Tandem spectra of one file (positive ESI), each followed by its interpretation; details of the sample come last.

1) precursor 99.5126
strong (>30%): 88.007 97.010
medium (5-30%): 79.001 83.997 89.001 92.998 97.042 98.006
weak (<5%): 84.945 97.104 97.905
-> Not annotated. Observed at 8.1 min.

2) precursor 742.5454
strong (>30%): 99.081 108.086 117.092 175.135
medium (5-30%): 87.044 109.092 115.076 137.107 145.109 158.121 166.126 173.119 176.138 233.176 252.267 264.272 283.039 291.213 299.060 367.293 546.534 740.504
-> No confident match or formula. Observed at 9.2 min.

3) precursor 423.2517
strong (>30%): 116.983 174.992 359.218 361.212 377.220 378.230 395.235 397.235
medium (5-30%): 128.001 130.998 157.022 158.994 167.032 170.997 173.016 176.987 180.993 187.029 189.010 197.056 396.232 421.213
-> No annotation. Observed at 7.9 min.

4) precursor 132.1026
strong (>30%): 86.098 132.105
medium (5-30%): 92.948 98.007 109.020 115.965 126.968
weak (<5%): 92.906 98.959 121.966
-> C6H14NO2+; most likely C6H13NO2 as [M+H]+. No structure assigned. Class: Carboxylic acids and derivatives. Observed at 8.4 min.
Possible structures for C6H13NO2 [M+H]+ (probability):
- Leucine, CC(C)CC(N)C(=O)O, p=0.50
- Isoleucine, CCC(C)C(N)C(=O)O, p=0.07
- something else, p=0.43
Peak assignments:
- 86.098 C5H12N+ (loss of CH2O2)

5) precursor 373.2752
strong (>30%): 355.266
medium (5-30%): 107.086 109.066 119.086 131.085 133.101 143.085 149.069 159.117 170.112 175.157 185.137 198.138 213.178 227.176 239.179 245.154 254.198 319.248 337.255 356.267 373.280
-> Ion formula C24H37O3+; adduct and structure open. Class: Steroids and steroid derivatives. May be an in-source fragment. Observed at 8.9 min.
Peak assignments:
- 107.086 C8H11+
- 109.066 C7H9O+
- 119.086 C9H11+
- 131.085 C10H11+
- 133.101 C10H13+
- 143.085 C11H11+
- 159.117 C12H15+
- 239.179 C18H23+
- 245.154 C16H21O2+
- 337.255 C24H33O+ (loss of 2 H2O)
- 355.266 C24H35O2+ (loss of H2O)
- 373.280 C24H37O3+ precursor

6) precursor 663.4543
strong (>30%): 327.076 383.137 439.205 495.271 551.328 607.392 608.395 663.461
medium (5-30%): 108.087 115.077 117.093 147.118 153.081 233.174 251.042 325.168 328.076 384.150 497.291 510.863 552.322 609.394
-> Ion formula C42H64O4P+; adduct and structure open. Class: Organic phosphoric acids and derivatives. Observed at 9.0 min.
Possible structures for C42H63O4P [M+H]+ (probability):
- Tris(2,4-di-tert-butylphenyl)phosphate, CC(C)(C)c1ccc(OP(=O)(Oc2ccc(C(C)(C)C)cc2C(C)(C)C)Oc2ccc(C(C)(C)C)cc2C(C)(C)C)c(C(C)(C)C)c1, p=0.19
- something else, p=0.81
Peak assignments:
- 147.118 C11H15+
- 439.205 C26H32O4P+
- 495.271 C30H40O4P+
- 551.328 C34H48O4P+
- 607.392 C38H56O4P+ (loss of C4H8)
- 663.461 C42H64O4P+ precursor

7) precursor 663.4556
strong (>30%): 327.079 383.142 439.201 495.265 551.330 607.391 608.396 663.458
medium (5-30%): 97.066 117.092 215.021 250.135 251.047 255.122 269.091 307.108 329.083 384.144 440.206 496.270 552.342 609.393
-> C42H63O4P, [M+H]+: Tris(2,4-di-tert-butylphenyl)phosphate or an isomer (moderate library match). CC(C)(C)c1ccc(OP(=O)(Oc2ccc(C(C)(C)C)cc2C(C)(C)C)Oc2ccc(C(C)(C)C)cc2C(C)(C)C)c(C(C)(C)C)c1. Compound class: Organic acids and derivatives / Organic phosphoric acids and derivatives. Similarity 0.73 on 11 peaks. Observed at 9.1 min.
Peak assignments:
- 327.079 C18H16O4P+
- 383.142 C22H24O4P+
- 439.201 C26H32O4P+
- 495.265 C30H40O4P+
- 551.330 C34H48O4P+
- 607.391 C38H56O4P+ (loss of C4H8)

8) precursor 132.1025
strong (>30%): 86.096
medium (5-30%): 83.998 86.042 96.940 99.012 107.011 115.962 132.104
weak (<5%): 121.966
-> C6H14NO2+; most likely C6H13NO2 as [M+H]+. No structure assigned. Class: Carboxylic acids and derivatives. Observed at 7.8 min.
Possible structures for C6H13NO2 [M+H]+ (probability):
- Isoleucine, CCC(C)C(N)C(=O)O, p=0.21
- Leucine, CC(C)CC(N)C(=O)O, p=0.05
- something else, p=0.74
Peak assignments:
- 86.096 C5H12N+ (loss of CH2O2)
- 132.104 C6H14NO2+ precursor

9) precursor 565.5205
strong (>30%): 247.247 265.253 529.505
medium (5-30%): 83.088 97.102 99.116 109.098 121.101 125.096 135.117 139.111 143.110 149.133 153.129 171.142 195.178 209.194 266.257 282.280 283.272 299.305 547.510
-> Ion formula C36H69O4+; adduct and structure open. Class: Fatty Acyls. Observed at 9.7 min.
Peak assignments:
- 97.102 C7H13+
- 99.116 C7H15+
- 121.101 C9H13+
- 125.096 C8H13O+
- 135.117 C10H15+
- 139.111 C9H15O+
- 149.133 C11H17+
- 153.129 C10H17O+
- 265.253 C18H33O+
- 529.505 C36H65O2+ (loss of 2 H2O)
- 547.510 C36H67O3+ (loss of H2O)

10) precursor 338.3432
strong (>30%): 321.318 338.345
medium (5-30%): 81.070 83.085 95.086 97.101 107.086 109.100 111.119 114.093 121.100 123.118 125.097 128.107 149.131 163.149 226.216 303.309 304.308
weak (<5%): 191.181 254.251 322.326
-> C22H44NO+; most likely C22H43NO as [M+H]+. No structure assigned. Class: Fatty Acyls. Observed at 8.1 min.
Peak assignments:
- 81.070 C6H9+
- 83.085 C6H11+
- 95.086 C7H11+
- 97.101 C7H13+
- 107.086 C8H11+
- 111.119 C8H15+
- 114.093 C6H12NO+
- 121.100 C9H13+
- 123.118 C9H15+
- 125.097 C8H13O+
- 128.107 C7H14NO+
- 163.149 C12H19+
- 226.216 C14H28NO+
- 254.251 C16H32NO+ (loss of C6H12)
- 303.309 C22H39+ (loss of H2O + NH3)
- 321.318 C22H41O+ (loss of NH3)
- 338.345 C22H44NO+ precursor

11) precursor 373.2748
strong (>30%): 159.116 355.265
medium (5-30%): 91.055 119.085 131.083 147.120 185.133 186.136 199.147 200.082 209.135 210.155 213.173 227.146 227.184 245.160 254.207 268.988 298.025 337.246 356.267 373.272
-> Ion formula C24H37O3+; adduct and structure open. Class: Steroids and steroid derivatives. May be an in-source fragment. Observed at 8.8 min.
Peak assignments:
- 91.055 C7H7+
- 119.085 C9H11+
- 159.116 C12H15+
- 185.133 C14H17+
- 227.146 C16H19O+
- 355.265 C24H35O2+ (loss of H2O)
- 373.272 C24H37O3+ precursor

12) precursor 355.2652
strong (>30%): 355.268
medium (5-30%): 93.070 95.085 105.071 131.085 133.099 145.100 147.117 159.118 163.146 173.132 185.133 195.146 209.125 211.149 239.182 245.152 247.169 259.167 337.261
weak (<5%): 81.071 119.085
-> Ion formula C24H35O2+; adduct and structure open. Class: Steroids and steroid derivatives. May be an in-source fragment. Observed at 8.9 min.
Peak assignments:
- 81.071 C6H9+
- 93.070 C7H9+
- 95.085 C7H11+
- 105.071 C8H9+
- 119.085 C9H11+
- 131.085 C10H11+
- 147.117 C11H15+
- 159.118 C12H15+
- 173.132 C13H17+
- 185.133 C14H17+
- 211.149 C16H19+
- 239.182 C18H23+
- 247.169 C16H23O2+
- 355.268 C24H35O2+ precursor

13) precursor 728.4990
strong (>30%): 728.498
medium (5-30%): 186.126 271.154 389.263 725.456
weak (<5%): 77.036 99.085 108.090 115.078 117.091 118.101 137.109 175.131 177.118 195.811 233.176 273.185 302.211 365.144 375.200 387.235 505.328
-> Unknown. Observed at 8.1 min.

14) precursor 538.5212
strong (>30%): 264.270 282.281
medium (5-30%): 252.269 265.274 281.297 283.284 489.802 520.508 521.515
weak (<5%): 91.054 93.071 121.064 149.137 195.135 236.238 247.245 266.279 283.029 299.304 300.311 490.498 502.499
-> Level 3: Cer 18:1;O2/16:0 | C34H67NO3 | [M+H]+. Observed at 9.9 min.
Peak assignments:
- 252.269 C17H34N+
- 264.270 C18H34N+
- 282.281 C18H36NO+
- 490.498 C33H64NO+ (loss of CH4O2)
- 502.499 C34H64NO+ (loss of 2 H2O)
- 520.508 C34H66NO2+ (loss of H2O)

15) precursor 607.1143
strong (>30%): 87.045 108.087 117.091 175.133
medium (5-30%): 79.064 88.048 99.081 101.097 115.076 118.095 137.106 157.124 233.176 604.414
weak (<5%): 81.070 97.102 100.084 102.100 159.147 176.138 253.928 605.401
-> Not annotated. Observed at 9.6 min.

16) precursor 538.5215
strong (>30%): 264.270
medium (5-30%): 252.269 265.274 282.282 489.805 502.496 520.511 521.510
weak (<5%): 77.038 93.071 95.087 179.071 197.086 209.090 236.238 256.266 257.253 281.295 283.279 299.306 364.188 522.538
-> Fragments are those of a ceramide. Mass fits Cer 18:1;O2/16:0, C34H67NO3, as [M+H]+. Observed at 9.8 min.
Peak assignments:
- 252.269 C17H34N+
- 264.270 C18H34N+
- 282.282 C18H36NO+
- 502.496 C34H64NO+ (loss of 2 H2O)
- 520.511 C34H66NO2+ (loss of H2O)

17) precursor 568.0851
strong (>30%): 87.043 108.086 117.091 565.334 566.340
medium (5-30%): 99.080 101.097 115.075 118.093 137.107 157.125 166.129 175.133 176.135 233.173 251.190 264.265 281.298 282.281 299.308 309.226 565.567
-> Not annotated. Observed at 9.1 min.

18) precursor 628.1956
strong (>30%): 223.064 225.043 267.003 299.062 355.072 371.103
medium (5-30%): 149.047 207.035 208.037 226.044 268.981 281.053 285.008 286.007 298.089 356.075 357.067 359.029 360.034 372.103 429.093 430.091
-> Unassigned. Observed at 7.9 min.

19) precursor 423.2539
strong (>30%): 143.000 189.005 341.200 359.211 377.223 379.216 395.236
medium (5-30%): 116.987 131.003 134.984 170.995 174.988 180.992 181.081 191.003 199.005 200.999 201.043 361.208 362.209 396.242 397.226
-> Unknown. Observed at 7.9 min.

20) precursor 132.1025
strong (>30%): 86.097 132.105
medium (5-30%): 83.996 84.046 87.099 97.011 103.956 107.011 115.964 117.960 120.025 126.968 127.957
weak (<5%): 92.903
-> C6H14NO2+; most likely C6H13NO2 as [M+H]+. No structure assigned. Class: Carboxylic acids and derivatives. Observed at 9.2 min.
Possible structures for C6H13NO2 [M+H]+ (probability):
- Leucine, CC(C)CC(N)C(=O)O, p=0.13
- Isoleucine, CCC(C)C(N)C(=O)O, p=0.04
- something else, p=0.83
Peak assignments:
- 84.046 C4H6NO+ (loss of C2H8O)
- 86.097 C5H12N+ (loss of CH2O2)

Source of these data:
Sample origin: Homo sapiens
Instrument: maXis
Recent antibiotic use: <1 month
Clinical group: rotavirus vaccine non-responder
Material: stool
Extract: ethanol extraction
Title: CMI - UVA Fecal Metabolomics 10.11.2018
Keywords: CMI, GNPS, Fecal, Metabolomics
